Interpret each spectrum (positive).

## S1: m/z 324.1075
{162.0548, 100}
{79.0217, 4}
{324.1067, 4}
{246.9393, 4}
Composition C15H18NO7+; not identified further.
Fragment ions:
  162.0548 C9H8NO2+ (loss of C6H10O5)
  324.1067 precursor

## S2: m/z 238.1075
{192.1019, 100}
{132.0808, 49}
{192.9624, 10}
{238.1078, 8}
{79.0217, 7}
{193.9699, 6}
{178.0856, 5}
C12H16NO4+; most likely C12H15NO4 as [M+H]+. No structure assigned. Class: Carboxylic acids and derivatives.
Structure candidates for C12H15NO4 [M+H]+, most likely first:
  2-(2-carboxyethylamino)-3-phenylpropanoic acid, O=C(O)CCNC(Cc1ccccc1)C(=O)O (in silico) (0.22)
  none of these (0.78)
Fragment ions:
  132.0808 C9H10N+ (loss of C3H6O4)
  178.0856 C10H12NO2+ (loss of C2H4O2)
  192.1019 C11H14NO2+ (loss of CH2O2)
  238.1078 precursor

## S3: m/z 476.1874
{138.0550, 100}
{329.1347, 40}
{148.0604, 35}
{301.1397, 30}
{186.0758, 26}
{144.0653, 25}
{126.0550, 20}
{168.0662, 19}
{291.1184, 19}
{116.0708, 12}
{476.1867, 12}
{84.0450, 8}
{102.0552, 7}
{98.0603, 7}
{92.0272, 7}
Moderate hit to (anNAM)-Ae, CC(=O)NC1C2OCC(O2)C(O)C1OC(C)C(=O)NC(C)C(=O)NC(CCC(=O)O)C(=O)O; C19H29N3O11 as [M+H]+. The formula is firmer than the structure. Compound class: Organic acids and derivatives / Carboxylic acids and derivatives. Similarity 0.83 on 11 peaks.
Fragment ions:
  98.0603 C5H8NO+
  102.0552 C4H8NO2+
  116.0708 C5H10NO2+
  126.0550 C6H8NO2+
  138.0550 C7H8NO2+
  144.0653 C6H10NO3+
  148.0604 C5H10NO4+
  168.0662 C8H10NO3+
  186.0758 C8H12NO4+
  301.1397 C13H21N2O6+ (loss of C6H9NO5)
  329.1347 C14H21N2O7+ (loss of C5H9NO4)
  476.1867 precursor

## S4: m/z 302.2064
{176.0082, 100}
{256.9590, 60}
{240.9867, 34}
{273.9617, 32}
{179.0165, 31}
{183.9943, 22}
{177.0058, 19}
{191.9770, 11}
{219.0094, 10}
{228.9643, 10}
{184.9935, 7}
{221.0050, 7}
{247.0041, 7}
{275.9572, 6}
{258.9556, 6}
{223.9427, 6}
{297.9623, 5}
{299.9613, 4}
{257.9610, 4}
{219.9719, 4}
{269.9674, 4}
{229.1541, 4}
Unknown.

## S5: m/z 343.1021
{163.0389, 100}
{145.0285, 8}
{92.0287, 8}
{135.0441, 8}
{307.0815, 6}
Composition C15H19O9+; not identified further. Class: Cinnamic acids and derivatives.
Fragment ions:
  135.0441 C8H7O2+
  145.0285 C9H5O2+ (loss of C6H14O7)
  163.0389 C9H7O3+ (loss of C6H12O6)
  307.0815 C15H15O7+ (loss of 2 H2O)

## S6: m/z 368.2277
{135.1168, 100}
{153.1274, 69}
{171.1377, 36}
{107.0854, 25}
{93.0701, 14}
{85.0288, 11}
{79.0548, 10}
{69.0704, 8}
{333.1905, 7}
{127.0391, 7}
C16H34NO8+; most likely C16H30O8 as [M+NH4]+. No structure assigned.
Fragment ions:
  69.0704 C5H9+
  79.0548 C6H7+
  85.0288 C4H5O2+
  93.0701 C7H9+
  107.0854 C8H11+
  127.0391 C6H7O3+
  135.1168 C10H15+
  153.1274 C10H17O+
  171.1377 C10H19O2+ (loss of C6H15NO6)
  333.1905 C16H29O7+ (loss of H2O + NH3)

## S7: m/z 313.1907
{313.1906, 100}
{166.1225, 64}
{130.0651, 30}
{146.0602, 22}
Composition C19H25N2O2+; not identified further.
Fragment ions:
  130.0651 C9H8N+ (loss of C10H17NO2)
  146.0602 C9H8NO+ (loss of C10H17NO)
  166.1225 C10H16NO+ (loss of C9H9NO)
  313.1906 precursor

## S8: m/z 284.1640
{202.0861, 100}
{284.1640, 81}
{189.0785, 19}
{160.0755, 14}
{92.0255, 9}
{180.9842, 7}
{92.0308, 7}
Composition C18H22NO2+; not identified further.
Fragment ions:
  160.0755 C10H10NO+ (loss of C8H12O)
  189.0785 C11H11NO2+•
  202.0861 C12H12NO2+ (loss of C6H10)
  284.1640 precursor

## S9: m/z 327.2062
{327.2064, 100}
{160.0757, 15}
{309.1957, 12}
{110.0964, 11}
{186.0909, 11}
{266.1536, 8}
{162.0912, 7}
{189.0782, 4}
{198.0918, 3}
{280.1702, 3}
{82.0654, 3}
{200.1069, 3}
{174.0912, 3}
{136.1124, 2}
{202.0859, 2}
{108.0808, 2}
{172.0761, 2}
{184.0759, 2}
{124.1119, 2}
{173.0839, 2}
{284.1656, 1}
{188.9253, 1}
Composition C20H27N2O2+; not identified further. Class: Quinolines and derivatives.
Fragment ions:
  82.0654 C5H8N+
  108.0808 C7H10N+
  110.0964 C7H12N+
  124.1119 C8H14N+
  136.1124 C9H14N+ (loss of C11H13NO2)
  160.0757 C10H10NO+ (loss of C10H17NO)
  162.0912 C10H12NO+ (loss of C10H15NO)
  172.0761 C11H10NO+ (loss of C9H17NO)
  173.0839 C11H11NO+•
  174.0912 C11H12NO+ (loss of C9H15NO)
  184.0759 C12H10NO+ (loss of C8H17NO)
  186.0909 C12H12NO+ (loss of C8H15NO)
  189.0782 C11H11NO2+•
  198.0918 C13H12NO+ (loss of C7H15NO)
  200.1069 C13H14NO+ (loss of C7H13NO)
  202.0859 C12H12NO2+ (loss of C8H15N)
  266.1536 C18H20NO+ (loss of C2H7NO)
  280.1702 C19H22NO+ (loss of CH5NO)
  309.1957 C20H25N2O+ (loss of H2O)
  327.2064 precursor

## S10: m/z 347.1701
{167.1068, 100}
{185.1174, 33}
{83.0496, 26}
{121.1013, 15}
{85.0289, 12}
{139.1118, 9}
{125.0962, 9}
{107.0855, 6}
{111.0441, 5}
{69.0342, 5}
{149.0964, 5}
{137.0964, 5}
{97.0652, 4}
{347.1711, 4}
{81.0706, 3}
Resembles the [M+H]+ spectrum of icariside B5 (CC1=CC(=O)CC(C)(C)C1(O)CCC(C)OC1OC(CO)C(O)C(O)C1O, m/z 389.2170); the precursor differs by -C3H6. So [M+H]+ of C16H26O8. Treat the relationship as a lead only. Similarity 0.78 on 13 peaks.
Fragment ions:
  69.0342 C4H5O+
  81.0706 C6H9+
  83.0496 C5H7O+
  85.0289 C4H5O2+
  97.0652 C6H9O+
  107.0855 C8H11+
  111.0441 C6H7O2+
  121.1013 C9H13+
  125.0962 C8H13O+
  137.0964 C9H13O+
  149.0964 C10H13O+ (loss of C6H14O7)
  167.1068 C10H15O2+ (loss of C6H12O6)
  185.1174 C10H17O3+ (loss of C6H10O5)
  347.1711 precursor

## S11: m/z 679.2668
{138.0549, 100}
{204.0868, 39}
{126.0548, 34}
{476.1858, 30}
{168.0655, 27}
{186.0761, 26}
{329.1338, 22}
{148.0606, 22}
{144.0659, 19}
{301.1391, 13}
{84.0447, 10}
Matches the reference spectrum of (NAG)(anNAM)-Ae. Formula C27H42N4O16, ion [M+H]+, structure CC(=O)NC1C(OC2C3COC(O3)C(NC(C)=O)C2OC(C)C(=O)NC(C)C(=O)NC(CCC(=O)O)C(=O)O)OC(CO)C(O)C1O. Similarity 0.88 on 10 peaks.
Fragment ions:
  84.0447 C4H6NO+
  126.0548 C6H8NO2+
  138.0549 C7H8NO2+
  144.0659 C6H10NO3+
  148.0606 C5H10NO4+
  168.0655 C8H10NO3+
  186.0761 C8H12NO4+
  204.0868 C8H14NO5+ HexNAc oxonium
  301.1391 C13H21N2O6+
  329.1338 C14H21N2O7+

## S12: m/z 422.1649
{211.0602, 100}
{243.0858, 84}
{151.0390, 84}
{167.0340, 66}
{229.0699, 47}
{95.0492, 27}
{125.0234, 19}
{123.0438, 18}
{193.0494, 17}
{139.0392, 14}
C17H28NO11+; most likely C17H24O11 as [M+NH4]+. No structure assigned.
Structure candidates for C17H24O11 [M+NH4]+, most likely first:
  Kingiside, COC(=O)C1=COC(OC2OC(CO)C(O)C(O)C2O)C2C(C)OC(=O)CC12 (0.39)
  COC(=O)C1=COC(OC2OC(CO)C(O)C(O)C2O)C(C2CO2)C1CC=O (0.09)
  none of these (0.52)
Fragment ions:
  95.0492 C6H7O+
  123.0438 C7H7O2+
  125.0234 C6H5O3+
  139.0392 C7H7O3+
  151.0390 C8H7O3+
  167.0340 C8H7O4+
  193.0494 C10H9O4+
  211.0602 C10H11O5+
  229.0699 C10H13O6+ (loss of C7H15NO5)
  243.0858 C11H15O6+ (loss of C6H13NO5)
